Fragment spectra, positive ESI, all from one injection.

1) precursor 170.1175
56.050:11[C3H6N+ (C6H10O2 lost)] 56.965:7 79.055:10[C6H7+ (C3H9NO2 lost)] 81.070:6[C6H9+ (C3H7NO2 lost)] 93.070:48[C7H9+ (C2H7NO2 lost)] 96.081:12[C6H10N+ (C3H6O2 lost)] 98.060:9[C5H8NO+ (C4H8O lost)] 107.086:25[C8H11+ (CH5NO2 lost)] 124.076:21[C7H10NO+ (C2H6O lost)] 124.084:8 124.112:12[C8H14N+ (CH2O2 lost)] 135.080:33[C9H11O+ (H2O + NH3 lost)] 137.018:7 139.039:11 142.058:14 146.996:8 152.079:9 152.107:100[C9H14NO+ (H2O lost)] 153.091:12[C9H13O2+ (NH3 lost)] 155.034:12 168.037:7 170.118:79[C9H16NO2+ (precursor)]
Which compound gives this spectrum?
Ion C9H16NO2+, likely [M+H]+ of C9H15NO2; structure open. (p = 0.72). Observed at 1.0 min.
Possible structures for C9H15NO2 [M+H]+ (probability): 1-(aminomethyl)-5-methyl-8-oxabicyclo[3.2.1]octan-3-one, CC12CCC(CN)(CC(=O)C1)O2: 0.08 | NCC1(CC(=O)O)CC=CCC1 (in silico): 0.06 | not listed: 0.86

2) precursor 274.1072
60.045:4[C2H6NO+] 79.055:3[C6H7+ (C9H9NO4 lost)] 95.049:2 103.054:34[C8H7+ (C7H9NO4 lost)] 107.049:21[C7H7O+ (C8H9NO3 lost)] 121.029:20[C7H5O2+ (C8H11NO2 lost)] 121.065:2 126.055:62[C6H8NO2+ (C9H8O2 lost)] 131.049:39[C9H7O+ (C6H9NO3 lost)] 149.060:7[C9H9O2+ (C6H7NO2 lost)] 150.055:3[C8H8NO2+ (C7H8O2 lost)] 151.039:2 167.035:5[C8H7O4+ (C7H9N lost)] 172.062:2 178.051:2 184.060:2 197.045:6 214.072:2 215.053:2 215.127:15 232.080:2 274.108:100[C15H16NO4+ (precursor)]
Best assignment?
The ion is C15H16NO4+. (p = 1.00). Observed at 2.6 min.
Possible structures for C15H15NO4 [M+H]+ (probability): Cc1cc(O)cc(=O)n1C(Cc1ccccc1)C(=O)O: 0.18 | Cc1c(O)c(=O)ccn1C(Cc1ccccc1)C(=O)O: 0.16 | not listed: 0.66

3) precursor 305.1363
71.049:3[C4H7O+] 81.070:3[C6H9+] 93.070:2[C7H9+] 95.049:4[C6H7O+] 95.086:2[C7H11+] 105.070:2[C8H9+] 107.085:3[C8H11+ (C7H11NaO5 lost)] 109.065:4[C7H9O+ (C8H13NaO4 lost)] 123.080:3[C8H11O+ (C7H11NaO4 lost)] 133.101:3[C10H13+ (C5H9NaO5 lost)] 135.080:17[C9H11O+ (C6H11NaO4 lost)] 137.060:3[C8H9O2+ (C7H13NaO3 lost)] 137.096:3[C9H13O+ (C6H9NaO4 lost)] 143.085:2[C11H11+ (C4H11NaO5 lost)] 149.096:4[C10H13O+ (C5H9NaO4 lost)] 151.039:3[C8H7O3+ (C7H15NaO2 lost)] 157.101:2[C12H13+ (C3H9NaO5 lost)] 161.096:4[C11H13O+ (C4H9NaO4 lost)] 163.112:3[C11H15O+ (C4H7NaO4 lost)] 217.123:2[C14H17O2+ (CH5NaO3 lost)] 287.164:4 305.136:100[C15H22NaO5+ (precursor)]
Best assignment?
Ion C15H22NaO5+, likely [M+Na]+ of C15H22O5; structure open. (p = 0.94). Observed at 3.3 min.
Possible structures for C15H22O5 [M+Na]+ (probability): artemisinin, CC1CCC2C(C)C(=O)OC3OC4(C)CCC1C32OO4: 0.08 | Scirpentriol, CC1=CC2OC3C(O)C(O)C(C)(C2(CO)CC1)C31CO1: 0.03 | CC(C=CC1(O)C2(C)COC1(C)CC(O)C2)=CC(=O)O: 0.03 | not listed: 0.86

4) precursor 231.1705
55.055:6[C4H7+ (C7H16N2O3 lost)] 71.086:4 74.060:100[C3H8NO+ (C8H15NO2 lost)] 79.054:5[C6H7+ (C5H16N2O3 lost)] 81.070:4[C6H9+ (C5H14N2O3 lost)] 83.049:8[C5H7O+ (C6H16N2O2 lost)] 83.086:4 85.040:78[C3H5N2O+ (C8H18O2 lost)] 87.055:5[C3H7N2O+ (C8H16O2 lost)] 99.081:4[C6H11O+ (C5H12N2O2 lost)] 107.086:10[C8H11+ (C3H12N2O3 lost)] 114.128:16[C7H16N+ (C4H7NO3 lost)] 117.066:50[C4H9N2O2+ (C7H14O lost)] 124.112:8[C8H14N+ (C3H9NO3 lost)] 125.096:20[C8H13O+ (C3H10N2O2 lost)] 142.123:47[C8H16NO+ (C3H7NO2 lost)] 145.101:4 171.117:6 173.096:7 185.129:19[C9H17N2O2+ (C2H6O lost)] 213.128:5 231.171:21[C11H23N2O3+ (precursor)]
Which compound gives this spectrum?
The ion is C11H23N2O3+. (p = 0.99). Observed at 3.0 min.

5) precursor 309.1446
67.055:2[C5H7+] 71.050:2[C4H7O+] 71.086:27[C5H11+] 95.086:2[C7H11+] 99.044:4[C5H7O2+] 99.080:15[C6H11O+] 107.085:3[C8H11+] 109.065:4[C7H9O+] 121.040:3[C6H5N2O+ (C9H16O4 lost)] 123.081:2[C8H11O+ (C7H10N2O4 lost)] 125.096:4[C8H13O+ (C7H8N2O4 lost)] 127.112:2[C8H15O+ (C7H6N2O4 lost)] 135.081:2[C9H11O+ (C6H10N2O4 lost)] 139.050:31[C6H7N2O2+ (C9H14O3 lost)] 163.112:2[C11H15O+ (C4H6N2O4 lost)] 181.123:2[C11H17O2+ (C4H4N2O3 lost)] 205.123:4[C13H17O2+ (C2H4N2O3 lost)] 223.133:2[C13H19O3+ (C2H2N2O2 lost)] 291.133:12[C15H19N2O4+ (H2O lost)] 291.160:2 291.197:2 309.144:100[C15H21N2O5+ (precursor)]
Best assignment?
Ion C15H21N2O5+, likely [M+H]+ of C15H20N2O5; structure open. (p = 0.94). Observed at 2.8 min.

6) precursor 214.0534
57.041:5 75.906:4 81.070:10[C6H9+ (C3H3NO3S lost)] 84.960:9 91.054:21[C7H7+ (C2H5NO3S lost)] 93.069:7[C7H9+ (C2H3NO3S lost)] 95.049:9[C6H7O+ (C3H5NO2S lost)] 97.011:11[C5H5S+ (C4H7NO3 lost)] 109.065:18[C7H9O+ (C2H3NO2S lost)] 125.042:44[C7H9S+ (C2H3NO3 lost)] 137.059:8[C8H9O2+ (CH3NOS lost)] 143.053:7[C7H11OS+ (C2HNO2 lost)] 149.007:5 153.037:12[C8H9OS+ (CH3NO2 lost)] 156.074:11 171.048:9[C8H11O2S+ (HNCO lost)] 212.124:6 214.053:100[C9H12NO3S+ (precursor)]
What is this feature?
Ion formula probably C9H12NO3S+. (p = 0.76). Observed at 1.8 min.

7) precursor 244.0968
62.060:5[C2H8NO+ (C12H6O2 lost)] 66.035:4[C4H4N+ (C10H10O3 lost)] 96.044:71[C5H6NO+ (C9H8O2 lost)] 103.054:47[C8H7+ (C6H7NO3 lost)] 107.049:34[C7H7O+ (C7H7NO2 lost)] 131.049:64[C9H7O+ (C5H7NO2 lost)] 149.060:10[C9H9O2+ (C5H5NO lost)] 244.097:100[C14H14NO3+ (precursor)]
Best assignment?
The ion is C14H14NO3+. Likely class: Phenylpropanoic acids. (p = 0.94). Observed at 2.0 min.
Possible structures for C14H14NO3 [M]+ (probability): 2-(3-hydroxypyridin-1-ium-1-yl)-3-phenylpropanoate, O=C(O)C(Cc1ccccc1)[n+]1cccc(O)c1: 0.30 | not listed: 0.70

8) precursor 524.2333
55.930:4 97.028:5[C5H5O2+] 115.039:10[C5H7O3+] 130.866:6 133.049:8[C5H9O4+] 152.903:5 167.070:6[C9H11O3+] 185.081:100[C9H13O4+] 194.057:6 197.080:8[C10H13O4+] 209.081:19[C11H13O4+] 218.171:6 220.236:6 227.092:21[C11H15O5+] 281.103:12[C14H17O6+]
Annotation?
Ion C22H38NO13+, likely [M+NH4]+ of C22H34O13; structure open. (p = 0.97). Observed at 2.0 min.

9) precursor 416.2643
56.050:19[C3H6N+] 67.055:11[C5H7+] 69.070:11[C5H9+] 81.070:7[C6H9+] 93.070:7[C7H9+] 95.086:8[C7H11+] 97.101:10[C7H13+] 109.101:25[C8H13+] 119.085:8[C9H11+] 125.096:19[C8H13O+] 137.096:8[C9H13O+] 154.123:100[C9H16NO+] 167.071:12[C9H11O3+] 172.133:8[C9H18NO2+] 181.050:9[C9H9O4+] 189.112:10[C9H17O4+] 228.159:24[C12H22NO3+ (C9H16O4 lost)] 229.144:8[C12H21O4+ (C9H17NO3 lost)] 245.138:10[C12H21O5+ (C9H17NO2 lost)] 246.171:12 398.255:13[C21H36NO6+ (H2O lost)] 416.265:64[C21H38NO7+ (precursor)]
Which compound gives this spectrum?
The ion is C21H38NO7+. (p = 1.00). Observed at 3.6 min.

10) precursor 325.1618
70.960:2 83.028:3 149.858:2 193.872:3 265.141:10[C13H22NaO4+ (C2H4O2 lost)] 307.152:11[C15H24NaO5+ (H2O lost)] 325.162:100[C15H26NaO6+ (precursor)]
What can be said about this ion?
The ion is C15H26NaO6+. (p = 0.90). Observed at 1.7 min.

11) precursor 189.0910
91.054:6[C7H7+ (C5H6O2 lost)] 105.070:6[C8H9+ (C4H4O2 lost)] 107.049:3[C7H7O+ (C5H6O lost)] 119.049:4[C8H7O+ (C4H6O lost)] 119.086:4[C9H11+ (C3H2O2 lost)] 129.070:10[C10H9+ (C2H4O2 lost)] 131.086:9[C10H11+ (C2H2O2 lost)] 133.101:5[C10H13+ (C2O2 lost)] 143.086:4[C11H11+ (CH2O2 lost)] 145.101:4[C11H13+ (CO2 lost)] 146.073:5 147.081:5[C10H11O+ (C2H2O lost)] 147.117:7 148.052:5 157.065:6[C11H9O+ (CH4O lost)] 161.060:41[C10H9O2+ (C2H4 lost)] 161.096:51[C11H13O+ (CO lost)] 161.132:3 171.081:2[C12H11O+ (H2O lost)] 171.117:6 174.068:8[C11H10O2+•] 189.091:100[C12H13O2+ (precursor)]
Annotation?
The ion is C12H13O2+. (p = 1.00). Observed at 2.6 min.

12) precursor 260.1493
83.061:8 84.045:8[C4H6NO+ (C8H16O4 lost)] 84.081:13[C5H10N+ (C7H12O5 lost)] 85.029:8[C4H5O2+ (C8H17NO3 lost)] 86.096:24[C5H12N+ (C7H10O5 lost)] 88.039:10[C3H6NO2+ (C9H16O3 lost)] 96.044:100[C5H6NO+ (C7H16O4 lost)] 119.049:19[C8H7O+ (C4H15NO4 lost)] 123.044:47[C7H7O2+ (C5H15NO3 lost)] 129.103:6 132.102:13[C6H14NO2+ (C6H8O3 lost)] 144.102:9[C7H14NO2+ (C5H8O3 lost)] 147.044:23[C9H7O2+ (C3H15NO3 lost)] 165.055:31[C9H9O3+ (C3H13NO2 lost)] 191.059:12 196.133:16[C11H18NO2+ (CH2O2 + H2O lost)] 197.128:12 214.144:37[C11H20NO3+ (CH2O2 lost)] 219.055:15 242.149:16 243.135:7 260.149:27[C12H22NO5+ (precursor)]
What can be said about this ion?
The ion is C12H22NO5+. Likely class: Carboxylic acids and derivatives. (p = 0.99). Observed at 0.5 min.

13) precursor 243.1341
56.965:6 69.034:5[C4H5O+ (C7H14N2O3 lost)] 84.045:73[C4H6NO+ (C7H13NO3 lost)] 85.029:6[C4H5O2+ (C7H14N2O2 lost)] 85.065:7[C5H9O+ (C6H10N2O3 lost)] 86.096:100[C5H12N+ (C6H7NO4 lost)] 109.065:8[C7H9O+ (C4H10N2O3 lost)] 129.066:12[C5H9N2O2+ (C6H10O2 lost)] 132.102:73[C6H14NO2+ (C5H5NO2 lost)] 141.066:7[C6H9N2O2+ (C5H10O2 lost)] 157.017:9 197.048:7 197.129:60[C10H17N2O2+ (CH2O2 lost)] 243.138:7
What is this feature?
Ion C11H19N2O4+, likely [M+H]+ of C11H18N2O4; structure open. (p = 0.81). Observed at 0.6 min.
Possible structures for C11H18N2O4 [M+H]+ (probability): 3-(5-butan-2-yl-3,6-dioxopiperazin-2-yl)propanoic acid, CCC(C)C1NC(=O)C(CCC(=O)O)NC1=O: 0.04 | PyroglutamylIsoleucine, CCC(C)C(NC(=O)C1CCC(=O)N1)C(=O)O: 0.04 | Pyroglutamylleucine, CC(C)CC(NC(=O)C1CCC(=O)N1)C(=O)O: 0.04 | not listed: 0.88

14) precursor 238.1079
73.053:6 74.060:8[C3H8NO+ (C9H8O3 lost)] 87.044:11[C4H7O2+ (C8H9NO2 lost)] 107.049:5[C7H7O+ (C5H9NO3 lost)] 108.081:7[C7H10N+ (C5H6O4 lost)] 119.049:6[C8H7O+ (C4H9NO3 lost)] 120.081:11[C8H10N+ (C4H6O4 lost)] 123.044:15[C7H7O2+ (C5H9NO2 lost)] 136.076:10[C8H10NO+ (C4H6O3 lost)] 138.055:6[C7H8NO2+ (C5H8O2 lost)] 144.081:6[C10H10N+ (C2H6O4 lost)] 147.044:10[C9H7O2+ (C3H9NO2 lost)] 152.071:9[C8H10NO2+ (C4H6O2 lost)] 160.076:32[C10H10NO+ (C2H6O3 lost)] 165.055:19[C9H9O3+ (C3H7NO lost)] 174.092:11[C11H12NO+ (CH2O2 + H2O lost)] 178.086:7[C10H12NO2+ (C2H4O2 lost)] 192.066:7[C10H10NO3+ (C2H6O lost)] 192.102:88[C11H14NO2+ (CH2O2 lost)] 220.061:6 220.097:14[C12H14NO3+ (H2O lost)] 238.108:100[C12H16NO4+ (precursor)]
Best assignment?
The ion is C12H16NO4+. Likely class: Carboxylic acids and derivatives. (p = 1.00). Observed at 0.4 min.

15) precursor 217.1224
71.086:16[C5H11+ (C9H6O2 lost)] 79.055:12[C6H7+ (C8H10O2 lost)] 81.070:39[C6H9+ (C8H8O2 lost)] 87.055:14 93.070:10[C7H9+ (C7H8O2 lost)] 95.086:8[C7H11+ (C7H6O2 lost)] 97.065:10[C6H9O+ (C8H8O lost)] 99.081:13[C6H11O+ (C8H6O lost)] 109.065:41[C7H9O+ (C7H8O lost)] 121.065:97[C8H9O+ (C6H8O lost)] 127.075:30[C7H11O2+ (C7H6 lost)] 139.112:9 142.123:16 143.086:11[C11H11+ (C3H6O2 lost)] 147.117:8[C11H15+ (C3H2O2 lost)] 157.101:28[C12H13+ (C2H4O2 lost)] 171.117:29[C13H15+ (CH2O2 lost)] 175.112:18[C12H15O+ (C2H2O lost)] 181.101:10[C14H13+ (2 H2O lost)] 189.127:18[C13H17O+ (CO lost)] 199.112:54[C14H15O+ (H2O lost)] 217.123:100[C14H17O2+ (precursor)]
What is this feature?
The ion is C14H17O2+. (p = 0.99). Observed at 2.7 min.

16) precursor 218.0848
55.055:4[C4H7+ (C5H9NO3S lost)] 78.001:3[CH4NOS+ (C8H12O2 lost)] 81.070:16[C6H9+ (C3H7NO3S lost)] 87.026:33[C4H7S+ (C5H9NO3 lost)] 89.114:3 95.086:76[C7H11+ (C2H5NO3S lost)] 100.113:3[C6H14N+ (C3H2O3S lost)] 104.907:4 115.058:26[C6H11S+ (C3H5NO3 lost)] 120.081:4[C8H10N+ (CH6O3S lost)] 123.081:13[C8H11O+ (CH5NO2S lost)] 129.073:41[C7H13S+ (C2H3NO3 lost)] 157.068:6[C8H13OS+ (CH3NO2 lost)] 190.048:4 194.944:12 201.214:4 218.085:100[C9H16NO3S+ (precursor)]
What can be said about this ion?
The ion is C9H16NO3S+. (p = 0.99). Observed at 1.3 min.

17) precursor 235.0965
81.034:16[C5H5O+ (C8H10O3 lost)] 115.054:5[C9H7+ (C4H8O4 lost)] 117.070:27[C9H9+ (C4H6O4 lost)] 119.085:6[C9H11+ (C4H4O4 lost)] 145.065:77[C10H9O+ (C3H6O3 lost)] 147.080:9[C10H11O+ (C3H4O3 lost)] 149.096:6[C10H13O+ (C3H2O3 lost)] 150.062:5 155.060:5 156.057:5 157.065:5[C11H9O+ (C2H6O3 lost)] 159.068:6 167.071:7[C9H11O3+ (C4H4O lost)] 173.060:100[C11H9O2+ (C2H6O2 lost)] 175.076:10[C11H11O2+ (C2H4O2 lost)] 175.112:7 190.062:29[C11H10O3+•] 203.070:19[C12H11O3+ (CH4O lost)] 205.086:25[C12H13O3+ (CH2O lost)] 217.086:46[C13H13O3+ (H2O lost)] 217.119:7 235.097:17[C13H15O4+ (precursor)]
Identity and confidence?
The ion is C13H15O4+. (p = 1.00). Observed at 2.9 min.

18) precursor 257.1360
54.016:3 83.012:3 92.005:4 125.060:4[C7H9O2+ (C4H13NaO3 lost)] 183.099:89[C8H16NaO3+ (C3H6O2 lost)] 239.057:4 239.126:14[C11H20NaO4+ (H2O lost)] 257.136:100[C11H22NaO5+ (precursor)]
What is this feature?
Ion C11H22NaO5+, likely [M+Na]+ of C11H22O5; structure open. (p = 0.98). Observed at 1.3 min.

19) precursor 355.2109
55.055:18[C4H7+] 67.055:13[C5H7+] 69.070:11[C5H9+] 71.050:10[C4H7O+] 79.055:12[C6H7+] 83.022:9 83.086:60[C6H11+] 93.070:18[C7H9+] 95.086:11[C7H11+] 97.101:36[C7H13+] 107.086:12[C8H11+] 111.080:37[C7H11O+] 125.096:52[C8H13O+] 127.112:9[C8H15O+] 129.091:21[C7H13O2+] 139.075:24[C8H11O2+] 153.091:14[C9H13O2+] 157.086:21[C8H13O3+ (C11H18O3 lost)] 175.097:46[C8H15O4+ (C11H16O2 lost)] 189.112:36[C9H17O4+ (C10H14O2 lost)] 195.099:24 355.212:100[C19H31O6+ (precursor)]
Annotation?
Ion formula probably C19H31O6+. (p = 0.88). Observed at 3.6 min.

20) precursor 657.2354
51.938:4 85.093:5 96.044:5[C5H6NO+] 121.028:18[C7H5O2+] 123.963:5 126.055:15[C6H8NO2+] 138.055:100[C7H8NO2+] 144.066:9[C6H10NO3+] 150.054:5[C8H8NO2+] 154.050:5[C7H8NO3+] 167.034:17[C8H7O4+] 168.065:31[C8H10NO3+] 179.034:8[C9H7O4+] 186.076:14[C8H12NO4+] 197.045:12[C9H9O5+] 204.087:20[C8H14NO5+] 274.092:48[C11H16NO7+] 285.300:5 292.103:13[C11H18NO8+] 320.257:5 505.540:5
Annotation?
3'-SLN, CC(=O)NC1C(O)OC(CO)C(OC2OC(CO)C(O)C(OC3(C(=O)O)CC(O)C(NC(C)=O)C(C(O)C(O)CO)O3)C2O)C1O or a close isomer (C25H42N2O19, [M+H-H2O]+). Likely class: Organooxygen compounds. (p = 0.98). Observed at 2.3 min.
Possible structures for C25H42N2O19 [M+H-H2O]+ (probability): Adgggg, CC(=O)NC1C(O)CC(OC2C(O)C(CO)OC(OC3C(O)C(CO)OC(O)C3NC(C)=O)C2O)(C(=O)O)OC1C(O)C(O)CO: 0.10 | beta-Galp-(1->3)-[beta-Neup5Ac-(2->6)]-GalpNAc, CC(=O)NC1C(O)CC(OCC2OC(O)C(NC(C)=O)C(OC3OC(CO)C(O)C(O)C3O)C2O)(C(=O)O)OC1C(O)C(O)CO: 0.09 | 3'-SLN, CC(=O)NC1C(O)OC(CO)C(OC2OC(CO)C(O)C(OC3(C(=O)O)CC(O)C(NC(C)=O)C(C(O)C(O)CO)O3)C2O)C1O: 0.08 | CC(=O)NC1C(O)OC(COC2(C(=O)O)CC(O)C(NC(C)=O)C(C(O)C(O)CO)O2)C(OC2OC(CO)C(O)C(O)C2O)C1O: 0.07 | not listed: 0.66

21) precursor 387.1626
203.053:28[C6H12NaO6+ (C10H16O3 lost)] 207.099:15[C10H16NaO3+ (C6H12O6 lost)] 387.162:100[C16H28NaO9+ (precursor)]
Best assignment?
Ion C16H28NaO9+, likely [M+Na]+ of C16H28O9; structure open. (p = 0.99). Observed at 1.0 min.

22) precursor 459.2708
56.050:7[C3H6N+] 67.055:4 69.070:4 89.060:8[C4H9O2+] 97.101:10[C7H13+] 107.086:4 109.101:12[C8H13+] 119.085:4[C9H11+] 125.096:19[C8H13O+] 137.096:9[C9H13O+] 154.123:100[C9H16NO+] 172.133:9[C9H18NO2+] 189.113:12[C9H17O4+] 197.129:6[C10H17N2O2+] 227.128:9[C12H19O4+] 228.160:8[C12H22NO3+] 245.139:17[C12H21O5+] 246.170:6[C12H24NO4+] 271.166:6[C13H23N2O4+ (C9H16O4 lost)] 398.253:7[C21H36NO6+ (CH3NO2 lost)] 416.264:20[C21H38NO7+ (HNCO lost)] 441.262:4
What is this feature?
Ion C22H39N2O8+, likely [M+H]+ of C22H38N2O8; structure open. (p = 0.91). Observed at 3.5 min.

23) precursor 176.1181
60.056:1 68.050:1 70.066:6[C4H8N+ (C6H6N2 lost)] 71.069:1 81.034:5 82.065:12[C5H8N+ (C5H6N2 lost)] 83.061:2[C4H7N2+ (C6H7N lost)] 84.045:3 87.044:2 94.065:12[C6H8N+ (C4H6N2 lost)] 95.060:43[C5H7N2+ (C5H7N lost)] 113.071:5 116.071:2 130.086:1 130.097:1 132.045:1 132.081:7[C9H10N+ (CH4N2 lost)] 149.012:1 149.108:2[C9H13N2+ (HCN lost)] 159.077:6 159.092:3[C10H11N2+ (NH3 lost)] 176.118:100[C10H14N3+ (precursor)]
Best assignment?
The ion is C10H14N3+. (p = 1.00). Observed at 0.5 min.

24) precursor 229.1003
67.055:7[C5H7+ (C5H10N2O2S lost)] 74.061:2 101.017:2 107.085:5[C8H11+ (C2H6N2O2S lost)] 109.101:9[C8H13+ (C2H4N2O2S lost)] 113.017:32[C4H5N2S+ (C6H12O2 lost)] 134.096:2 141.092:2 165.091:2 169.070:3 169.086:8 169.100:3 183.101:3 187.112:4 193.080:3 201.127:2 211.090:90[C10H15N2OS+ (H2O lost)] 229.101:100[C10H17N2O2S+ (precursor)]
Annotation?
Ion C10H17N2O2S+, likely [M+H]+ of C10H16N2O2S; structure open. (p = 0.98). Observed at 2.4 min.
Possible structures for C10H16N2O2S [M+H]+ (probability): Nc1nc(CCCCCCC(=O)O)cs1 (in silico): 0.12 | not listed: 0.88

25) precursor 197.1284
56.050:4 67.055:17[C5H7+ (C5H10N2O2 lost)] 95.086:3 109.101:21[C8H13+ (C2H4N2O2 lost)] 119.086:3 137.061:3 137.096:100[C9H13O+ (CH4N2O lost)] 154.123:31[C9H16NO+ (HNCO lost)] 180.102:2 197.129:13[C10H17N2O2+ (precursor)]
Identity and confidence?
The ion is C10H17N2O2+. (p = 1.00). Observed at 2.5 min.

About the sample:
Species: Homo sapiens
Mass spectrometer: Q Exactive
Extract: ethanol-water (1:1)
Clinical group: Staphylococcus aureus device infection
Time: day 9
Treatment: bacteriophage therapy with antibiotics
Method: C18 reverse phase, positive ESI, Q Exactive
Material: skin swab
Dataset: Bacteriophage
Repository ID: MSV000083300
